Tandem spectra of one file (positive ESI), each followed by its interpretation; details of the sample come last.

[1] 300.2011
strong (>30%): 89.060 [C4H9O2+] 133.086 [C6H13O3+] 283.175 [C12H27O7+ (NH3 lost)]
medium (5-30%): 60.082 69.070 [C5H9+] 130.086 177.112
weak (<5%): 83.086 [C6H11+] 97.101 [C7H13+] 268.263 269.266
Best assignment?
Ion formula C12H30NO7+; adduct and structure open. RT 2.1 min. Energy setting: 35.

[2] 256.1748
strong (>30%): 89.060 [C4H9O2+] 133.086 [C6H13O3+] 154.977 172.988 196.004 239.148 [C10H23O6+ (NH3 lost)]
medium (5-30%): 58.066 60.081 130.086 131.961 149.972 151.096 [C6H15O4+] 177.112 [C8H17O4+ (C2H9NO2 lost)]
weak (<5%): 71.086 [C5H11+]
Identity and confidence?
Ion formula C10H26NO6+; adduct and structure open. RT 2.3 min. Energy setting: 35.

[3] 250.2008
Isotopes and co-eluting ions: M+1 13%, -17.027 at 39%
strong (>30%): 57.034 [C3H5O+] 59.050 [C3H7O+] 157.122 [C9H17O2+ (C3H11NO2 lost)]
medium (5-30%): 53.003 [C3HO+] 75.045 [C3H7O2+] 81.070 [C6H9+] 99.081 [C6H11O+] 101.060 [C5H9O2+] 115.075 [C6H11O2+] 117.091 [C6H13O2+] 233.174 [C12H25O4+ (NH3 lost)]
What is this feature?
C12H28NO4+; most likely C12H24O4 as [M+NH4]+. No structure assigned. RT 2.6 min. Energy setting: 35.

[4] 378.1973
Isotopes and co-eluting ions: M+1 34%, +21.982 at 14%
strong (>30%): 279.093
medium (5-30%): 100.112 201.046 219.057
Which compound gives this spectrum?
No annotation. RT 2.7 min. Energy setting: 35.

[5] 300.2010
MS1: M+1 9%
strong (>30%): 89.060 [C4H9O2+ (piece *CCOCCO)] 133.086 [C6H13O3+ (piece *CCOCCOCCO)] 283.174 [C12H27O7+ (NH3 lost)]
medium (5-30%): 60.081 130.086 177.112 268.262
weak (<5%): 69.070 [C5H9+] 269.266
Annotation?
[M+NH4]+ of C12H26O7: Hexaethylene glycol, OCCOCCOCCOCCOCCOCCO. Likely class: Organooxygen compounds. RT 2.7 min. Energy setting: 35.
Chance of each structure for C12H26O7 [M+NH4]+: 0.92 Hexaethylene glycol, OCCOCCOCCOCCOCCOCCO | 0.08 other

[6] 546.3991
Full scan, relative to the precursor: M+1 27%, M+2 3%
strong (>30%): 71.086 [C5H11+] 89.060 91.863 121.065 [C8H9O+] 133.086 177.112 403.232 [C20H35O8+] 529.374 [C29H53O8+ (NH3 lost)]
medium (5-30%): 57.071 [C4H9+] 85.102 [C6H13+] 87.045 [C4H7O2+] 165.091 [C10H13O2+] 279.093 291.232 [C19H31O2+]
What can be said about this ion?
Ion formula C29H56NO8+; adduct and structure open. RT 2.8 min. Energy setting: 35.

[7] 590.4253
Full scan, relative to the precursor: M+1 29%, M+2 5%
strong (>30%): 71.086 [C5H11+] 89.060 133.086
medium (5-30%): 57.071 [C4H9+] 85.102 [C6H13+] 87.045 [C4H7O2+] 91.864 121.065 [C8H9O+] 130.086 147.080 [C10H11O+] 165.091 [C10H13O2+] 209.117 [C12H17O3+] 247.205 [C17H27O+] 291.232 [C19H31O2+]
Which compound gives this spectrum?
Ion formula C31H60NO9+; adduct and structure open. RT 2.9 min. Energy setting: 35.

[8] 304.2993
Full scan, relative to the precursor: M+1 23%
strong (>30%): 91.055 [C7H7+] 212.237 [C14H30N+ (C7H8 lost)] 304.299 [C21H38N+ (precursor)]
medium (5-30%): 58.066 [C3H8N+] 69.071 [C5H9+] 111.117 [C8H15+]
Annotation?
Ion formula C21H38N+; adduct and structure open. Likely class: Benzene and substituted derivatives. RT 3.0 min. Energy setting: 35.

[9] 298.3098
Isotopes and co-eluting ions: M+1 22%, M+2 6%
strong (>30%): 298.310 [C19H40NO+ (precursor)]
medium (5-30%): 60.082 [C3H10N+] 95.086 [C7H11+] 239.236 [C16H31O+ (C3H9N lost)]
weak (<5%): 57.071 [C4H9+] 67.055 [C5H7+] 69.070 [C5H9+] 71.050 [C4H7O+] 71.086 [C5H11+] 81.070 [C6H9+] 83.086 [C6H11+] 85.102 [C6H13+] 87.044 109.101 [C8H13+]
Annotation?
C19H40NO+; most likely C19H40NO as [M]+. No structure assigned. RT 3.2 min. Energy setting: 35.
Chance of each structure for C19H40NO [M]+: 0.15 CCCCCCCCCCCCC(=O)CCC[N+](C)(C)C (in silico) | 0.05 trimethyl(5-oxohexadecyl)azanium, CCCCCCCCCCCC(=O)CCCC[N+](C)(C)C | 0.80 other

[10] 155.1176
strong (>30%): 114.092 [C6H12NO+ (C2H3N lost)] 155.118 [C8H15N2O+ (precursor)]
medium (5-30%): 73.077 [C3H9N2+ (C5H6O lost)] 114.128 126.091 [C7H12NO+ (CH3N lost)]
weak (<5%): 71.061 [C3H7N2+ (C5H8O lost)] 74.097 [C4H12N+ (C4H3NO lost)] 83.086 [C6H11+ (C2H4N2O lost)] 91.862 91.864 93.931 113.107 [C6H13N2+ (C2H2O lost)] 130.944 137.107 [C8H13N2+ (H2O lost)]
What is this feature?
Ion formula C8H15N2O+; adduct and structure open. RT 3.5 min. Energy setting: 35.

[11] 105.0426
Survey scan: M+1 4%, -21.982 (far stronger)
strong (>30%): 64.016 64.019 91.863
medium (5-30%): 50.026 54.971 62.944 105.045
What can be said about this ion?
No annotation. RT 3.6 min. Energy setting: 35.

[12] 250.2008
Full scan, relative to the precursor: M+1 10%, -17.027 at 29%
strong (>30%): 57.034 [C3H5O+] 59.050 [C3H7O+]
medium (5-30%): 53.003 [C3HO+] 81.070 [C6H9+] 99.081 [C6H11O+] 101.060 [C5H9O2+] 101.096 [C6H13O+] 115.075 [C6H11O2+] 117.091 [C6H13O2+] 157.122 [C9H17O2+ (C3H11NO2 lost)] 233.174 [C12H25O4+ (NH3 lost)]
Which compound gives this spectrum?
C12H28NO4+; most likely C12H24O4 as [M+NH4]+. No structure assigned. RT 3.9 min. Energy setting: 35.

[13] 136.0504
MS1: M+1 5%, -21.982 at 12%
strong (>30%): 53.998 [C2NO+ (C4H6N2 lost)] 91.055 95.024 [C4H3N2O+ (C2H3N lost)]
medium (5-30%): 62.069 67.030 [C3H3N2+ (C3H3NO lost)] 91.863 95.061 109.853 114.121
Identity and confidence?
Ion formula C6H6N3O+; adduct and structure open. RT 4.2 min. Energy setting: 35.

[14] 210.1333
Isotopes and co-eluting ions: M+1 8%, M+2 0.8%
strong (>30%): 88.076 [C4H10NO+] 106.086 [C4H12NO2+] 210.133 [C8H20NO5+ (precursor)]
medium (5-30%): 70.066 [C4H8N+] 118.086 [C5H12NO2+ (C3H8O3 lost)]
weak (<5%): 57.034 [C3H5O+] 59.050 [C3H7O+] 192.123 [C8H18NO4+ (H2O lost)]
What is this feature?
Ion formula C8H20NO5+; adduct and structure open. Likely class: Organonitrogen compounds. RT 4.2 min. Energy setting: 35.

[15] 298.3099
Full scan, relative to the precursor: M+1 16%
strong (>30%): 298.310 [C19H40NO+ (precursor)]
medium (5-30%): 60.081 [C3H10N+] 239.237 [C16H31O+ (C3H9N lost)]
weak (<5%): 57.071 [C4H9+] 71.050 [C4H7O+] 71.086 [C5H11+] 81.070 [C6H9+] 83.086 [C6H11+] 87.045 91.863 95.086 [C7H11+] 110.089 111.117 [C8H15+] 248.738
Annotation?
Ion formula C19H40NO+; adduct and structure open. RT 4.2 min. Energy setting: 35.
Chance of each structure for C19H40NO [M]+: 0.13 trimethyl(5-oxohexadecyl)azanium, CCCCCCCCCCCC(=O)CCCC[N+](C)(C)C | 0.06 CCCCCCCCCCCCC(=O)CCC[N+](C)(C)C (in silico) | 0.81 other

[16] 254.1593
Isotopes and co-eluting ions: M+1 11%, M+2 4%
strong (>30%): 106.086 [C4H12NO2+] 118.086 [C5H12NO2+] 254.159 [C10H24NO6+ (precursor)]
medium (5-30%): 57.034 [C3H5O+] 59.050 [C3H7O+] 70.066 [C4H8N+] 87.045 [C4H7O2+] 88.076 [C4H10NO+] 101.060 [C5H9O2+] 103.076 [C5H11O2+] 150.112 [C6H16NO3+] 236.149 [C10H22NO5+ (H2O lost)] 237.169
weak (<5%): 192.122 [C8H18NO4+ (C2H6O2 lost)]
Which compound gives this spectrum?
C10H24NO6+; most likely C10H23NO6 as [M+H]+. No structure assigned. RT 4.2 min. Energy setting: 35.

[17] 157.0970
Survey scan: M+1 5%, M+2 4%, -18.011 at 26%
strong (>30%): 157.097 [C7H13N2O2+ (precursor)]
medium (5-30%): 69.045 [C3H5N2+ (C4H8O2 lost)] 74.097 [C4H12N+ (C3HNO2 lost)] 113.071 [C5H9N2O+ (C2H4O lost)]
weak (<5%): 58.066 [C3H8N+ (C4H5NO2 lost)] 72.081 [C4H10N+ (C3H3NO2 lost)] 80.881 86.097 [C5H12N+ (C2HNO2 lost)] 112.112 116.107
What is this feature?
Ion formula C7H13N2O2+; adduct and structure open. RT 4.6 min. Energy setting: 35.

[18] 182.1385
strong (>30%): 59.050 [C3H7O+] 83.086 [C6H11+ (CH9NO4 lost)] 100.112 103.076 [C5H11O2+ (C2H9NO2 lost)] 154.134 165.112 [C7H17O4+ (NH3 lost)]
medium (5-30%): 55.055 [C4H7+] 74.097 89.060 [C4H9O2+ (C3H11NO2 lost)] 98.060 133.086 [C6H13O3+ (CH7NO lost)] 137.107 141.102 141.113
Annotation?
Ion formula C7H20NO4+; adduct and structure open. Likely class: Organooxygen compounds. RT 4.8 min. Energy setting: 35.

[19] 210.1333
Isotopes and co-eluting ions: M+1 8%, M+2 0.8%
strong (>30%): 106.086 [C4H12NO2+] 210.133 [C8H20NO5+ (precursor)]
medium (5-30%): 59.050 [C3H7O+] 70.066 [C4H8N+] 88.076 [C4H10NO+] 117.091 [C6H13O2+ (C2H7NO3 lost)] 118.086 [C5H12NO2+ (C3H8O3 lost)] 192.123 [C8H18NO4+ (H2O lost)]
weak (<5%): 57.034 [C3H5O+]
Annotation?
Ion formula C8H20NO5+; adduct and structure open. RT 4.9 min. Energy setting: 35.

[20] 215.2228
strong (>30%): 84.081 [C5H10N+]
medium (5-30%): 112.112 [C7H14N+] 127.123 [C7H15N2+ (C4H12N2 lost)] 129.139 [C7H17N2+ (C4H10N2 lost)] 141.138 [C8H17N2+ (C3H10N2 lost)] 198.196 [C11H24N3+ (NH3 lost)] 215.223 [C11H27N4+ (precursor)]
weak (<5%): 91.864
What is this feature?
C11H27N4+; most likely C11H26N4 as [M+H]+. No structure assigned. RT 5.0 min. Energy setting: 35.
Chance of each structure for C11H26N4 [M+H]+: 0.23 C=NCCCNCCCCNCCCN | 0.06 1,4,8,12-tetrazacyclopentadecane, C1CNCCCNCCNCCCNC1 | 0.04 1,4,7,11-tetrazacyclopentadecane, C1CCNCCNCCNCCCNC1 | 0.67 other

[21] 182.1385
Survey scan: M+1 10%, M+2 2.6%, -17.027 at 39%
strong (>30%): 59.050 [C3H7O+] 83.086 [C6H11+ (CH9NO4 lost)] 89.060 [C4H9O2+ (C3H11NO2 lost)] 100.112 103.076 [C5H11O2+ (C2H9NO2 lost)] 165.112 [C7H17O4+ (NH3 lost)]
medium (5-30%): 55.055 [C4H7+] 77.060 [C3H9O2+] 109.995 137.107 141.113 154.134
weak (<5%): 81.052 164.006
Identity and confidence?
Ion formula C7H20NO4+; adduct and structure open. RT 5.2 min. Energy setting: 35.

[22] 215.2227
strong (>30%): 84.081 [C5H10N+] 127.123 [C7H15N2+ (C4H12N2 lost)] 215.223 [C11H27N4+ (precursor)]
medium (5-30%): 112.112 [C7H14N+] 129.139 [C7H17N2+ (C4H10N2 lost)] 141.138 [C8H17N2+ (C3H10N2 lost)]
weak (<5%): 198.196 [C11H24N3+ (NH3 lost)]
What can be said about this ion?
C11H27N4+; most likely C11H26N4 as [M+H]+. No structure assigned. Likely class: Organonitrogen compounds. RT 5.4 min. Energy setting: 35.
Chance of each structure for C11H26N4 [M+H]+: 0.23 C=NCCCNCCCCNCCCN | 0.06 1,4,8,12-tetrazacyclopentadecane, C1CNCCCNCCNCCCNC1 | 0.04 1,4,7,11-tetrazacyclopentadecane, C1CCNCCNCCNCCCNC1 | 0.67 other

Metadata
MS platform: Thermo Q Exactive Orbitrap
Sample metadata: run type: blank
Project: Metabolomic analysis of Axon Regeneration in Xenopus laevis Retina
